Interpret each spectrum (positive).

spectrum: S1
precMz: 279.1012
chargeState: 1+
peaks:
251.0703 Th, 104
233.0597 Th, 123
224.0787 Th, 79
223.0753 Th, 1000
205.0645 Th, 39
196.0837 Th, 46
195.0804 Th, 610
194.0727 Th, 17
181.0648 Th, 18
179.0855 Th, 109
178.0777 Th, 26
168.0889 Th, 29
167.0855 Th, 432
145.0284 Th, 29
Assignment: The ion is C18H15O3+. Estimated probability 1.00. tR 18.4 min.

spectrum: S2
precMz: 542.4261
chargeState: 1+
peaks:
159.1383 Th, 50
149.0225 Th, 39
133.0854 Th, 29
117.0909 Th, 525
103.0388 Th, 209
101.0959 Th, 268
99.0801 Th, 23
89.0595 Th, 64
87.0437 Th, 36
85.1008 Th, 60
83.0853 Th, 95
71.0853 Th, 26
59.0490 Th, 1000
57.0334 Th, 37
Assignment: C27H60NO9+; most likely C27H56O9 as [M+NH4]+. No structure assigned. Class: Organooxygen compounds. Estimated probability 0.97. tR 18.1 min.
Structure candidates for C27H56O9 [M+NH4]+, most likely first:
  CCCOC(C)COC(C)COC(C)COC(C)COC(C)COC(C)COC(C)COC(C)CO, p=18%
  CC(O)COC(C)COC(C)COC(C)COC(C)COC(C)COC(C)COC(C)COC(C)C (in silico), p=5%
  not listed, p=77%

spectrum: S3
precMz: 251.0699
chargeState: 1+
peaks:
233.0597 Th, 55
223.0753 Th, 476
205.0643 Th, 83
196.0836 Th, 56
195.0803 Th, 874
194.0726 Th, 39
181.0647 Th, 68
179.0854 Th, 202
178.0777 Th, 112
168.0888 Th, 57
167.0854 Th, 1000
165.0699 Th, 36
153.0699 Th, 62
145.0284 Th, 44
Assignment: The ion is C16H11O3+. Estimated probability 1.00. tR 18.4 min.

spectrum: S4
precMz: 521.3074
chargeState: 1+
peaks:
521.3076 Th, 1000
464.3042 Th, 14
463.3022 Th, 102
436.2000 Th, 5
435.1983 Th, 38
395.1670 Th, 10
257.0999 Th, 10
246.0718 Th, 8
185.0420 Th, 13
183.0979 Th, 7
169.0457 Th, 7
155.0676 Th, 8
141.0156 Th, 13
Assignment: C27H46NaO8+; most likely C27H46O8 as [M+Na]+. No structure assigned. Class: Benzene and substituted derivatives. Estimated probability 0.99. tR 19.4 min.

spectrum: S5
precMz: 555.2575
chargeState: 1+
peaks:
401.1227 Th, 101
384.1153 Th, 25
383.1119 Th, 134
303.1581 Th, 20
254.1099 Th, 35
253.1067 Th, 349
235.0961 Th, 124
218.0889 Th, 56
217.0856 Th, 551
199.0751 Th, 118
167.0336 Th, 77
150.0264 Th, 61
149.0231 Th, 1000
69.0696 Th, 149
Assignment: No confident match or formula. tR 18.8 min.

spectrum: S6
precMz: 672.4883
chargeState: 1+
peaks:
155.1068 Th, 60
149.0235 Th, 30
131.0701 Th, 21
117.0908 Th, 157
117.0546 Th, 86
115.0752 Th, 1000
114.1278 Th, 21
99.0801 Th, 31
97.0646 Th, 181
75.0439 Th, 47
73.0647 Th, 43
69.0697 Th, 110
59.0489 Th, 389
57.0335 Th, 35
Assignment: C33H70NO12+; most likely C33H66O12 as [M+NH4]+. No structure assigned. Class: Organooxygen compounds. Estimated probability 0.94. tR 17.3 min.
Structure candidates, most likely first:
  CC(O)COC(C)COC(C)COC(C)COC(C)COC(C)COC(C)COC(C)COC(C)COC(C)COCC1CO1 as [M+NH4]+ (in silico), p=15%
  CC(O)COC(C)COC(C)COCCN(CCOCC(C)OCC(C)OCC(C)O)CCOC(C)COC(C)COC(C)CO as [M+H]+, p=13%
  not listed, p=72%

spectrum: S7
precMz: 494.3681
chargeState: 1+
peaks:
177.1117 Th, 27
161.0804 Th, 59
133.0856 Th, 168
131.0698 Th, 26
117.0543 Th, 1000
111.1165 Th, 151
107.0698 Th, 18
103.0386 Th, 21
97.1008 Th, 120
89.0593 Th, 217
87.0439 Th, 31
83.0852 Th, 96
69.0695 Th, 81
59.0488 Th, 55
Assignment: C25H52NO8+; most likely C25H48O8 as [M+NH4]+. No structure assigned. Estimated probability 0.99. tR 19.6 min.

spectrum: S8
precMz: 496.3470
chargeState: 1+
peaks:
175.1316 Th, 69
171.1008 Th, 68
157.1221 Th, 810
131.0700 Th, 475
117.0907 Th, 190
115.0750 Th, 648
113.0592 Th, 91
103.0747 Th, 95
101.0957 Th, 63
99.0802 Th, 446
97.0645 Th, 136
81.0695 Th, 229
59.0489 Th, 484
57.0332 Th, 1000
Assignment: C24H50NO9+; most likely C24H46O9 as [M+NH4]+. No structure assigned. Estimated probability 0.97. tR 16.6 min.

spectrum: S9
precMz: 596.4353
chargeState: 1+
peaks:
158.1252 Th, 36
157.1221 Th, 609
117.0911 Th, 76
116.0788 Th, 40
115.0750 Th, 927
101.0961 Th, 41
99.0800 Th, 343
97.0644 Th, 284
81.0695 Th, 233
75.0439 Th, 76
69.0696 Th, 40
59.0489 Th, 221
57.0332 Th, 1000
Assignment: C30H62NO10+; most likely C30H58O10 as [M+NH4]+. No structure assigned. Class: Organooxygen compounds. Estimated probability 0.97. tR 18.9 min.
Structure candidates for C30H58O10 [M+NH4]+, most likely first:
  C=CCOCC(C)OCC(C)OCC(C)OCC(C)OCC(C)OCC(C)OCC(C)OCC(C)OCC1CO1 (in silico), p=18%
  not listed, p=82%

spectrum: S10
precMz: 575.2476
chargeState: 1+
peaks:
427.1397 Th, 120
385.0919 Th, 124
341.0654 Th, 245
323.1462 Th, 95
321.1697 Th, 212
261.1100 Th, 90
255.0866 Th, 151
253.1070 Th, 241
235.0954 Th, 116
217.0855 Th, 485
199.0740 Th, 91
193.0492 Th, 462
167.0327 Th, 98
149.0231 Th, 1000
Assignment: C30H39O11+; most likely C30H38O11 as [M+H]+. No structure assigned. Estimated probability 0.95. tR 17.4 min.

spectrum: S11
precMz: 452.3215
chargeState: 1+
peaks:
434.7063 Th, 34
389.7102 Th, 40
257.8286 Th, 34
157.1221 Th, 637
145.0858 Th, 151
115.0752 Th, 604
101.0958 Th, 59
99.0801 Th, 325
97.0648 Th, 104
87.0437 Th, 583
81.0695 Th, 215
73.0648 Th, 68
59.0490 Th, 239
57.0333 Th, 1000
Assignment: C22H46NO8+; most likely C22H42O8 as [M+NH4]+. No structure assigned. Estimated probability 0.96. tR 18.1 min.

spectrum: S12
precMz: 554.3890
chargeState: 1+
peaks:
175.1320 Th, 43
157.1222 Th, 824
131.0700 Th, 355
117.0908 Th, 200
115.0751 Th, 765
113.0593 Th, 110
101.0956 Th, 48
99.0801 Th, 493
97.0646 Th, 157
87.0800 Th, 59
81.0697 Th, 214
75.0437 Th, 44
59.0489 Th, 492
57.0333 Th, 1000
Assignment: C27H56NO10+; most likely C27H52O10 as [M+NH4]+. No structure assigned. Estimated probability 0.96. tR 17.7 min.

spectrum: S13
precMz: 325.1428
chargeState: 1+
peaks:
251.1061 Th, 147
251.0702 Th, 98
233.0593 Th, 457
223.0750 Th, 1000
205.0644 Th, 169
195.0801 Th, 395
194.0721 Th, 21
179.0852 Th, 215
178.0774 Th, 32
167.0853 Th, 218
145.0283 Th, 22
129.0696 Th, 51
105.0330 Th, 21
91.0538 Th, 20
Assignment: The ion is C20H21O4+. Estimated probability 0.99. tR 18.6 min.

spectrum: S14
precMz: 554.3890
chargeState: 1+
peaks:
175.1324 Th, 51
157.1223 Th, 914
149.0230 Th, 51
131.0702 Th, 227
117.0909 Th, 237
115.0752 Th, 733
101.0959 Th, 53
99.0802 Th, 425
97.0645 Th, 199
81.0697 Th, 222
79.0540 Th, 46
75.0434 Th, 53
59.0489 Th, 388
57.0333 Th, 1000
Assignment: C27H56NO10+; most likely C27H52O10 as [M+NH4]+. No structure assigned. Estimated probability 0.96. tR 18.3 min.

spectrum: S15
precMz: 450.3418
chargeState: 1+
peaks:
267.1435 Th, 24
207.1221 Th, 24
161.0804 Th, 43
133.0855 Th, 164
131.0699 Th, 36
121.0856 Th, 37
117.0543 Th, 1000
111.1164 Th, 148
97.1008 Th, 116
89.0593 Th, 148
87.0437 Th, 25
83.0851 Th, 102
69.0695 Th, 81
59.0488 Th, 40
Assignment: C23H48NO7+; most likely C23H44O7 as [M+NH4]+. No structure assigned. Class: Carboxylic acids and derivatives. Estimated probability 0.96. tR 19.7 min.

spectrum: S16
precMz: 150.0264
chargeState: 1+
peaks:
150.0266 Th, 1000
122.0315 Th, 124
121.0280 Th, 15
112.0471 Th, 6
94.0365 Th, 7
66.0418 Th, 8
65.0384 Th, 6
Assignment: No confident match or formula. tR 19.2 min.

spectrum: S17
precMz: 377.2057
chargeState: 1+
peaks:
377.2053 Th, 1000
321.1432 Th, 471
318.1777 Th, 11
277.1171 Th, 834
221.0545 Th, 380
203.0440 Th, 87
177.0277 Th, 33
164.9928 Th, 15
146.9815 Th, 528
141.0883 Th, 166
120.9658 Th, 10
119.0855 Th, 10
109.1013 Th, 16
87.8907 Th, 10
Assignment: C16H35NaO6P+; most likely C16H35O6P as [M+Na]+. No structure assigned. Class: Organic phosphoric acids and derivatives. Estimated probability 0.99. tR 18.6 min.
Structure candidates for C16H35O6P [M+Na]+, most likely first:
  CCCCOCCOP(=O)(OCCCC)OCCOCCCC (in silico), p=22%
  not listed, p=78%

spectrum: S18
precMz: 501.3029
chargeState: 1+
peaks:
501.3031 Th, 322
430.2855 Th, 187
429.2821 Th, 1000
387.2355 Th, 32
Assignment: C24H46NaO9+; most likely C24H46O9 as [M+Na]+. No structure assigned. Another ion of the same compound would help confirm this. Estimated probability 0.92. tR 17.5 min.

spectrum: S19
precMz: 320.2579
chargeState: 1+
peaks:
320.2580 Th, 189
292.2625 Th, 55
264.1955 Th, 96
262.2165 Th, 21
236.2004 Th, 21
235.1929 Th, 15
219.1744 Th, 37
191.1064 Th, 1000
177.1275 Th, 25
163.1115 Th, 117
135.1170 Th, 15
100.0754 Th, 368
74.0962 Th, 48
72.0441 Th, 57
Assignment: The ion is C20H34NO2+. Estimated probability 1.00. tR 19.3 min.

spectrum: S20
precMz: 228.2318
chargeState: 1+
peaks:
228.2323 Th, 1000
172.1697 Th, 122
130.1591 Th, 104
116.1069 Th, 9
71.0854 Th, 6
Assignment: C14H30NO+; most likely C14H29NO as [M+H]+. No structure assigned. Class: Fatty Acyls. Estimated probability 0.99. tR 19.0 min.

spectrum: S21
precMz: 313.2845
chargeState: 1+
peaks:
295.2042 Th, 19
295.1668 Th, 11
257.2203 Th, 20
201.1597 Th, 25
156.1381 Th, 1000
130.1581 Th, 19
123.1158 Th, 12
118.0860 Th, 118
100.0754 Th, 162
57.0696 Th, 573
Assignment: C18H37N2O2+; most likely C18H36N2O2 as [M+H]+. No structure assigned. Class: Carboxylic acids and derivatives. Estimated probability 0.97. tR 19.4 min.
Structure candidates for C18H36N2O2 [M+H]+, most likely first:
  N,N,N',N'-tetrabutyloxamide, CCCCN(CCCC)C(=O)C(=O)N(CCCC)CCCC, p=10%
  N,N,N',N'-tetrakis(2-methylpropyl)oxamide, CC(C)CN(CC(C)C)C(=O)C(=O)N(CC(C)C)CC(C)C, p=7%
  not listed, p=83%

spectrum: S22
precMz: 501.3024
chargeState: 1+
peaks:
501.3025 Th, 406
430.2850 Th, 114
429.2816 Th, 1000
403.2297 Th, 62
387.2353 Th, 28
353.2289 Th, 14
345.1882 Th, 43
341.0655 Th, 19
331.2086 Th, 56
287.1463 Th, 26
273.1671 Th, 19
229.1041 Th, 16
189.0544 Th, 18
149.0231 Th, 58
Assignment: C24H46NaO9+; most likely C24H46O9 as [M+Na]+. No structure assigned. Another ion of the same compound would help confirm this. Estimated probability 0.91. tR 16.5 min.

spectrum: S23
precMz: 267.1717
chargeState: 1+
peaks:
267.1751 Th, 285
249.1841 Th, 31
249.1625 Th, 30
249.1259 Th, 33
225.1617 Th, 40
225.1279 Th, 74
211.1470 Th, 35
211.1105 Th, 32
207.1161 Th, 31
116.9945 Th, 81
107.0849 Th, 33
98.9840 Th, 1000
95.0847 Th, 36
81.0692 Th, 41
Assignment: C12H28O4P+; most likely C12H27O4P as [M+H]+. No structure assigned. Class: Organic phosphoric acids and derivatives. Estimated probability 0.90. tR 18.1 min.
Structure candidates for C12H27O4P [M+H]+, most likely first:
  Tributyl phosphate, CCCCOP(=O)(OCCCC)OCCCC, p=11%
  Triisobutyl phosphate, CC(C)COP(=O)(OCC(C)C)OCC(C)C, p=3%
  not listed, p=86%

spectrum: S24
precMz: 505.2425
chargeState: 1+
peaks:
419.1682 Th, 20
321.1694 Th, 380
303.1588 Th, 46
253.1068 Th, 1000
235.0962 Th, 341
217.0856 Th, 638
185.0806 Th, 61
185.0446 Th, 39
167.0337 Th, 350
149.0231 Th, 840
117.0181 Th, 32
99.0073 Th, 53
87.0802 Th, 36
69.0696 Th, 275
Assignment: Ion formula probably C27H37O9+. Estimated probability 0.64. tR 17.5 min.

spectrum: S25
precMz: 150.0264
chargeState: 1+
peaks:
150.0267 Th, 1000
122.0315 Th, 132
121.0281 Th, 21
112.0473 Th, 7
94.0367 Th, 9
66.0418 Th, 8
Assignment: Unassigned. tR 19.3 min.

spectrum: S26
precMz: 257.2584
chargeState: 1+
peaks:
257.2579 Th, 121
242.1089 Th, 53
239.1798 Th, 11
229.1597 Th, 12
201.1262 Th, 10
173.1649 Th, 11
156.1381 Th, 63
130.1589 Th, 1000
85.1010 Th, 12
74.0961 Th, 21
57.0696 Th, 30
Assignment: C15H33N2O+; most likely C15H32N2O as [M+H]+. No structure assigned. Estimated probability 0.94. tR 18.9 min.
Structure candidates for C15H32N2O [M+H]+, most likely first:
  1,1-dibutyl-3-hexylurea, CCCCCCNC(=O)N(CCCC)CCCC, p=12%
  not listed, p=88%

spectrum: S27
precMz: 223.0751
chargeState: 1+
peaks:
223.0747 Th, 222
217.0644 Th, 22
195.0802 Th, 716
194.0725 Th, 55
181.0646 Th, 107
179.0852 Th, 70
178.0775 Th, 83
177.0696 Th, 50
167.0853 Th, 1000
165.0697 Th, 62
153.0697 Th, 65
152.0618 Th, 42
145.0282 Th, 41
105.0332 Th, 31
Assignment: The ion is C15H11O2+. Estimated probability 1.00. tR 18.4 min.

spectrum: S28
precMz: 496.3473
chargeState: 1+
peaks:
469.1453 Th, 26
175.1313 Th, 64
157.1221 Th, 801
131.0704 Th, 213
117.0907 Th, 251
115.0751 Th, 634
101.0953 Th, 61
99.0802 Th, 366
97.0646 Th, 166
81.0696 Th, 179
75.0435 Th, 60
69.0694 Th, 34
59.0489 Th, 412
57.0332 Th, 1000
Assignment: C24H50NO9+; most likely C24H46O9 as [M+NH4]+. No structure assigned. Estimated probability 0.99. tR 17.5 min.

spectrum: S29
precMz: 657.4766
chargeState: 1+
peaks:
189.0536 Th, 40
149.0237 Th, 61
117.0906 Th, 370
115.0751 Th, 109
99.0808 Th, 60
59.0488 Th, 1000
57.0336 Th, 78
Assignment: Best structure, with high confidence: PPG (11), CC(O)COC(C)COC(C)COC(C)COC(C)COC(C)COC(C)COC(C)COC(C)COC(C)COC(C)CO (C33H68O12, [M+H]+). Class: Organooxygen compounds. Estimated probability 0.92. tR 16.9 min.
Structure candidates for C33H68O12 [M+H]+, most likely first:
  PPG (11), CC(O)COC(C)COC(C)COC(C)COC(C)COC(C)COC(C)COC(C)COC(C)COC(C)COC(C)CO, p=92%
  not listed, p=8%

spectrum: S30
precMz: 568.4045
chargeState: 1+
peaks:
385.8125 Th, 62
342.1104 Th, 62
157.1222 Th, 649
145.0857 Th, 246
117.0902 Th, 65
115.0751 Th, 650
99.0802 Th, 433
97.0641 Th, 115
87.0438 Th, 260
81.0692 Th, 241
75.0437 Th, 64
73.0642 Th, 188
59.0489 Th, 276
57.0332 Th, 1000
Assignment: C28H58NO10+; most likely C28H54O10 as [M+NH4]+. No structure assigned. Estimated probability 0.96. tR 19.3 min.

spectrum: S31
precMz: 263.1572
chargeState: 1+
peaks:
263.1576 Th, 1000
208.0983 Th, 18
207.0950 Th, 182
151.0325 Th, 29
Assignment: C15H23N2S+; most likely C15H22N2S as [M+H]+. No structure assigned. Estimated probability 0.93. tR 18.9 min.
Structure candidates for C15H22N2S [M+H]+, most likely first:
  N,N-dibutyl-1,3-benzothiazol-2-amine, CCCCN(CCCC)c1nc2ccccc2s1, p=49%
  1-butyl-2-butylsulfanylbenzimidazole, CCCCSc1nc2ccccc2n1CCCC, p=3%
  not listed, p=48%

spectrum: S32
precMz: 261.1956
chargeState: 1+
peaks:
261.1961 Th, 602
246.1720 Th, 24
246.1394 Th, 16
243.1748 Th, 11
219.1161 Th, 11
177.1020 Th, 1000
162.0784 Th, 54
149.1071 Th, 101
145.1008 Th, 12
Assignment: The ion is C16H25N2O+. Estimated probability 0.98. tR 19.3 min.

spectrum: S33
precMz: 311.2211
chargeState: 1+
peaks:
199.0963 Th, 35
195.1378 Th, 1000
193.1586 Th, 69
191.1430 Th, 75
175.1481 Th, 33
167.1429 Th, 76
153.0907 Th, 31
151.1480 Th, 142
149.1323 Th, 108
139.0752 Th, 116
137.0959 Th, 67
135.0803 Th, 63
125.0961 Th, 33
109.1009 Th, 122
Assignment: The ion is C18H31O4+. Estimated probability 0.98. tR 19.3 min.

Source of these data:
Source given for the study: environmental samples
MS platform: Q Exactive
Preparation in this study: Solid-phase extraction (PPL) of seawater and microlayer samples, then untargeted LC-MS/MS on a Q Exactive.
Setting: seaspray mesocosm
Material: filter
Extract: solid-phase extraction (PPL)
Project: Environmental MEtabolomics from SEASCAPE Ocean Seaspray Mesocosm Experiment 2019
